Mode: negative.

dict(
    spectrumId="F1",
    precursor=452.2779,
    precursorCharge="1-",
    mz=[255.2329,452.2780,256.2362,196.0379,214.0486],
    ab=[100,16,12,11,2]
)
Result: LPE 16:0, C21H44NO7P, [M-H]-; lysophosphatidylethanolamine by its class-specific fragments.
Peak assignments: 196.0379 C5H11NO5P-; 255.2329 C16H31O2-; 452.2780 C21H43NO7P- precursor

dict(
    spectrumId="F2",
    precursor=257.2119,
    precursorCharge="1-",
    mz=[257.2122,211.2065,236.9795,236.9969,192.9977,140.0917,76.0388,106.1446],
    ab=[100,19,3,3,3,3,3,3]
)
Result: Ion formula C15H29O3-; adduct and structure open. (p = 0.97).
Peak assignments: 211.2065 C14H27O- loss of CH2O2; 257.2122 C15H29O3- precursor

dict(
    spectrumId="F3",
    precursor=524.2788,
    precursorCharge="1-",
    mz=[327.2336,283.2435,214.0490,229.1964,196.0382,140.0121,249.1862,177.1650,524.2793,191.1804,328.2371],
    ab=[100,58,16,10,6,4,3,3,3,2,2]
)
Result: LPE 22:6, C27H44NO7P, [M-H]-; lysophosphatidylethanolamine by its class-specific fragments.
Peak assignments: 196.0382 C5H11NO5P-; 214.0490 C5H13NO6P-; 229.1964 C17H25-; 283.2435 C21H31-; 327.2336 C22H31O2-; 524.2793 C27H43NO7P- precursor

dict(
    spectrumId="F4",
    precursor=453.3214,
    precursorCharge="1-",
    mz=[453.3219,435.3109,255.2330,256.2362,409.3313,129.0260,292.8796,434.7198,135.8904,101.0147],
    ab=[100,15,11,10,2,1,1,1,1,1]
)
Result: C26H45O6-; most likely C26H46O6 as [M-H]-. No structure assigned. (p = 0.99).
Peak assignments: 255.2330 C16H31O2-; 409.3313 C25H45O4- loss of CO2; 435.3109 C26H43O5- loss of H2O; 453.3219 C26H45O6- precursor

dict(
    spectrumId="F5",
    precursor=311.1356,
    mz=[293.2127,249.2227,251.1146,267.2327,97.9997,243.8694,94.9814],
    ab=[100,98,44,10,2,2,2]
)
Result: Unknown.

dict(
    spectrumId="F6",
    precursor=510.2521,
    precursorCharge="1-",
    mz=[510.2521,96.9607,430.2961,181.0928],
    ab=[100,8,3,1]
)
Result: C26H40NO7S-; most likely C26H41NO7S as [M-H]-. No structure assigned. Class: Steroids and steroid derivatives. (p = 0.98).
Possible structures for C26H41NO7S [M-H]- (probability): CC(CCC(=O)NCC(=O)O)C1CCC2C3CC=C4CC(OS(=O)(=O)O)CCC4(C)C3CCC12C, p=0.49; something else, p=0.51
Peak assignments: 96.9607 HO4S-; 430.2961 C26H40NO4- loss of SO3; 510.2521 C26H40NO7S- precursor

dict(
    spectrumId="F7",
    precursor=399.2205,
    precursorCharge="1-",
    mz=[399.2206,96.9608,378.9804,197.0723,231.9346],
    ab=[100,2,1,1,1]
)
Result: C21H35O5S-; most likely C21H36O5S as [M-H]-. No structure assigned. Class: Steroids and steroid derivatives. (p = 0.95).
Possible structures for C21H36O5S [M-H]- (probability): CC(OS(=O)(=O)O)C1CCC2C3CCC4CC(O)CCC4(C)C3CCC12C, p=0.13; CC(O)C1CCC2C3CCC4CC(OS(=O)(=O)O)CCC4(C)C3CCC12C, p=0.12; CC1CCC2C3CCC4CC(O)CCC4(C)C3CCC2(C)C1OS(=O)(=O)O, p=0.03; something else, p=0.72
Peak assignments: 96.9608 HO4S-; 399.2206 C21H35O5S- precursor

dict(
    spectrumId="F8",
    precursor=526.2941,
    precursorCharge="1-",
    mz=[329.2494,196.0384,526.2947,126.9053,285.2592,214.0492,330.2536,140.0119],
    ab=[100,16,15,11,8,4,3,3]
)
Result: LPE 22:5, C27H46NO7P, [M-H]-; lysophosphatidylethanolamine by its class-specific fragments.
Peak assignments: 196.0384 C5H11NO5P-; 214.0492 C5H13NO6P-; 285.2592 C21H33-; 329.2494 C22H33O2-; 526.2947 C27H45NO7P- precursor

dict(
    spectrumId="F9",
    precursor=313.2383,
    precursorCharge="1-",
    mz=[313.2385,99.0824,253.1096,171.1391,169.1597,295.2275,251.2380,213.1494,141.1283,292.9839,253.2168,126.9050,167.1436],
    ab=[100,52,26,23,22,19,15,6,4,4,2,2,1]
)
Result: Ion formula C18H33O4-; adduct and structure open. May be an in-source fragment. (p = 0.96).
Peak assignments: 99.0824 C6H11O-; 141.1283 C9H17O-; 169.1597 C11H21O-; 171.1391 C10H19O2-; 213.1494 C12H21O3-; 251.2380 C17H31O- loss of CH2O3; 295.2275 C18H31O3- loss of H2O; 313.2385 C18H33O4- precursor

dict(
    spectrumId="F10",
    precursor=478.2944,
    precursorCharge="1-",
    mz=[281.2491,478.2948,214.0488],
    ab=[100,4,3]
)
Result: C23H45NO7P-; most likely C23H46NO7P as [M-H]-. No structure assigned. Class: Glycerophospholipids. (p = 1.00).
Peak assignments: 281.2491 C18H33O2-; 478.2948 C23H45NO7P- precursor

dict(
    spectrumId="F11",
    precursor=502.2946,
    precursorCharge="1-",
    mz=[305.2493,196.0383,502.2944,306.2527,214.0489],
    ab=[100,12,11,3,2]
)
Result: Fragments are those of a lysophosphatidylethanolamine. Mass fits LPE 20:3, C25H46NO7P, as [M-H]-. The chain is known only by its carbons and double bonds.
Peak assignments: 196.0383 C5H11NO5P-; 305.2493 C20H33O2-; 502.2944 C25H45NO7P- precursor

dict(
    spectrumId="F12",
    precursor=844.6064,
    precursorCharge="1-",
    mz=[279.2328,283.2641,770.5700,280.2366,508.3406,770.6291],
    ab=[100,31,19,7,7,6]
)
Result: Level 3: PC 18:0_18:2 | C44H84NO8P | [M+CH3COO]-.
Peak assignments: 279.2328 C18H31O2-; 283.2641 C18H35O2-; 508.3406 C25H51NO7P-; 770.5700 C43H81NO8P- loss of C3H6O2
